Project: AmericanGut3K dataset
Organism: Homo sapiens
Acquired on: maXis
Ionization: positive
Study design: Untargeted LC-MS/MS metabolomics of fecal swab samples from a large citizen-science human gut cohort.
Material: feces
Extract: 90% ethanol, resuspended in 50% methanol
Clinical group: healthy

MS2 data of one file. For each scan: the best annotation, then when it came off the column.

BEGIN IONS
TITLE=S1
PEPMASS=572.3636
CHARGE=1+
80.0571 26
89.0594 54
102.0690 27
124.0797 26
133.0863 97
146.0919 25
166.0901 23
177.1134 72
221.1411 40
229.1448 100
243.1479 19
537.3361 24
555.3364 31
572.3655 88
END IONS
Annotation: Ion formula C26H54NO12+; adduct and structure open. Eluted at 246 s.
Fragment ions: 572.3655: C26H54NO12+ precursor | 555.3364: C26H51O12+ (NH3 lost) | 229.1448: C15H19NO+• | 221.1411: C13H19NO2+• | 89.0594: C4H9O2+

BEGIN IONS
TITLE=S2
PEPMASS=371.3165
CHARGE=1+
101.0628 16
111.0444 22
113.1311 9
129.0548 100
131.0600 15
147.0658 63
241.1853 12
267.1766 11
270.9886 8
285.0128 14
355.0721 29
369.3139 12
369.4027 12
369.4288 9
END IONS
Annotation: Ion formula C22H43O4+; adduct and structure open. Eluted at 499 s.
Fragment ions: 147.0658: C6H11O4+ | 129.0548: C6H9O3+ | 111.0444: C6H7O2+

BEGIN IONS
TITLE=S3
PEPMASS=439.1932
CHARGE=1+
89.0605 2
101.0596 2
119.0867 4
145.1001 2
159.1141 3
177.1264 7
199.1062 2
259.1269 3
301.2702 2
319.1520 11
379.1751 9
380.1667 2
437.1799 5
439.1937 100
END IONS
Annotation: Ion formula C20H32NaO9+; adduct and structure open. Eluted at 274 s.
Fragment ions: 439.1937: C20H32NaO9+ precursor | 379.1751: C20H27O7+ (H5NaO2 lost) | 177.1264: C12H17O+ | 145.1001: C11H13+ | 101.0596: C5H9O2+ | 89.0605: C4H9O2+

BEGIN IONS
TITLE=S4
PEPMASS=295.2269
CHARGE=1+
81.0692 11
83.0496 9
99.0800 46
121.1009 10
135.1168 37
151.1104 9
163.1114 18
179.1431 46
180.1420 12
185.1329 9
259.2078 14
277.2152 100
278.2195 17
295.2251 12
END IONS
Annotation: Likely formula C18H30O3 ([M+H]+, ion C18H31O3+). Eluted at 363 s.
Fragment ions: 295.2251: C18H31O3+ precursor | 277.2152: C18H29O2+ (H2O lost) | 179.1431: C12H19O+ (C6H12O2 lost) | 163.1114: C11H15O+ (C7H16O2 lost) | 151.1104: C10H15O+ (C8H16O2 lost) | 135.1168: C10H15+ (C8H16O3 lost) | 121.1009: C9H13+ (C9H18O3 lost) | 99.0800: C6H11O+ (C12H20O2 lost) | 83.0496: C5H7O+ | 81.0692: C6H9+

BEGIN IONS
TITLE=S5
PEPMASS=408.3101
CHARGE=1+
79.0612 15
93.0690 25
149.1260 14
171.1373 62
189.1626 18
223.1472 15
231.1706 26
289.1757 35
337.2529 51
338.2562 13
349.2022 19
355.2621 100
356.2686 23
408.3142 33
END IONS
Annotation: Ion formula C24H42NO4+; adduct and structure open. Eluted at 325 s.
Structure candidates for C24H38O4 [M+NH4]+, most likely first: 7alpha-hydroxy-3-oxo-5beta-cholan-24-oate, CC(CCC(=O)O)C1CCC2C3C(O)CC4CC(=O)CCC4(C)C3CCC12C, p=0.09 | 3a,7k-chenodeoxy-cholic-acid, CC(CCC(=O)O)C1CCC2C3C(=O)CC4CC(O)CCC4(C)C3CCC12C, p=0.07 | 12alpha-hydroxy-3-oxo-5beta-cholan-24-oate, CC(CCC(=O)O)C1CCC2C3CCC4CC(=O)CCC4(C)C3CC(O)C12C, p=0.04 | other, p=0.80
Fragment ions: 408.3142: C24H42NO4+ precursor | 356.2686: C24H36O2+• | 355.2621: C24H35O2+ (2 H2O + NH3 lost) | 337.2529: C24H33O+ (H9NO3 lost) | 223.1472: C17H19+ (C7H23NO4 lost) | 189.1626: C14H21+ | 171.1373: C10H19O2+ | 93.0690: C7H9+
